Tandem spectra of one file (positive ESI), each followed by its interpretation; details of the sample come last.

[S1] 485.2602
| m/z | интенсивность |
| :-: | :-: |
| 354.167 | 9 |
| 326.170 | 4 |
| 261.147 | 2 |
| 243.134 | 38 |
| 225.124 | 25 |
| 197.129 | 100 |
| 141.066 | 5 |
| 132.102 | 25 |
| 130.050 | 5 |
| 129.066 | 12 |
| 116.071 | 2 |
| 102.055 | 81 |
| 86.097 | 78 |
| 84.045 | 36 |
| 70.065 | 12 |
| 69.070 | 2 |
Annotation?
C22H37N4O8+; most likely C22H36N4O8 as [M+H]+. No structure assigned. Likely class: Polypeptides. Confidence 0.91. Retention 424 s.

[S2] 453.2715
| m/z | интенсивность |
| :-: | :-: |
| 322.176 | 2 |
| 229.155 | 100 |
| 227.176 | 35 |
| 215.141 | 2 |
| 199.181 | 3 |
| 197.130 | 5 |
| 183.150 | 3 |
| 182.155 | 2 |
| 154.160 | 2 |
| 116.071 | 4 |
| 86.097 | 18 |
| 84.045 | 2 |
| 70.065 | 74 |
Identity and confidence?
The ion is C22H37N4O6+. Confidence 1.00. Retention 439 s.

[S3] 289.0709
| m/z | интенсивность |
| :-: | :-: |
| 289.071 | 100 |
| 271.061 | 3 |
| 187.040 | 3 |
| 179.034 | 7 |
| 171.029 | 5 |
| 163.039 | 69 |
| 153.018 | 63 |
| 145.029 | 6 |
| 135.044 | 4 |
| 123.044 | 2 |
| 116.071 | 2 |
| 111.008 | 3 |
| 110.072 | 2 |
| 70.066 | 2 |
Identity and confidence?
Putatively Eriodictyol (C15H12O6, [M+H]+): O=C1CC(c2ccc(O)c(O)c2)Oc2cc(O)cc(O)c21 Could also be O=C1c2cc(O)cc(O)c2OCC1c1ccc(O)c(O)c1. Retention 483 s.

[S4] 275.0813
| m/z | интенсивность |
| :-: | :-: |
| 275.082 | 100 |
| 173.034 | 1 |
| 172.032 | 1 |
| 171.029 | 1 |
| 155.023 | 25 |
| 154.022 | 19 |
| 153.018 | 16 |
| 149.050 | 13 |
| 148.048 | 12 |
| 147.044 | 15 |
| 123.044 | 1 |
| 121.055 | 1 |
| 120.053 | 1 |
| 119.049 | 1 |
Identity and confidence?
Unassigned. Retention 539 s.

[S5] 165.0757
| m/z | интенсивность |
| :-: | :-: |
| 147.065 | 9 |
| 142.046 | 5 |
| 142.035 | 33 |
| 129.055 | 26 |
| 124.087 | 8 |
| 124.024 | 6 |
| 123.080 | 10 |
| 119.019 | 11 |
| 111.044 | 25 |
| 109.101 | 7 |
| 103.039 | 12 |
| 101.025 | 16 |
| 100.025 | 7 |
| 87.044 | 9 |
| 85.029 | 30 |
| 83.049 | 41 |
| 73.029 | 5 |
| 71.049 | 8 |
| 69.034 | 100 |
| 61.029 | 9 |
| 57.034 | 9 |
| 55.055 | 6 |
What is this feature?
The ion is C6H13O5+. Confidence 1.00. Retention 673 s.

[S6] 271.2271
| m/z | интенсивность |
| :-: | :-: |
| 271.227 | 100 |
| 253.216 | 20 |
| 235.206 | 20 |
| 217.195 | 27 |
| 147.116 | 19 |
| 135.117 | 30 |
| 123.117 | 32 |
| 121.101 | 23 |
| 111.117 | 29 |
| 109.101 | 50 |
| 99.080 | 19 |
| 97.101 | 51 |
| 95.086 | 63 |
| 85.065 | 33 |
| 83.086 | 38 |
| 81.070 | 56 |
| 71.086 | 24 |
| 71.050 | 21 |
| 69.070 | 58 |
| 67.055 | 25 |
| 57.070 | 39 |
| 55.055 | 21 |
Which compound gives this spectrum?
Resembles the [M+H-H2O]+ spectrum of FA 16:1 (m/z 237.2213); the precursor differs by +H2O2. Ion formula C16H31O3+. Reads as two hydroxyls across a double bond. The scaffold is a hypothesis. Retention 709 s.

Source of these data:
Organism: Bacteroides thetaiotaomicron
MS platform: Q Exactive
Study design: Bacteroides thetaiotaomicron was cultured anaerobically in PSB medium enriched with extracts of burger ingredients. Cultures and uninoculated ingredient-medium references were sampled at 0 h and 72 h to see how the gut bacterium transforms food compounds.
Run details: treatment: Ketchup extract; time: 72 h; medium: PSB; extract: C18 SPE, methanol-water (1:1); method: C18 reverse phase, positive mode, Q Exactive; strain: VPI-5482
Dataset: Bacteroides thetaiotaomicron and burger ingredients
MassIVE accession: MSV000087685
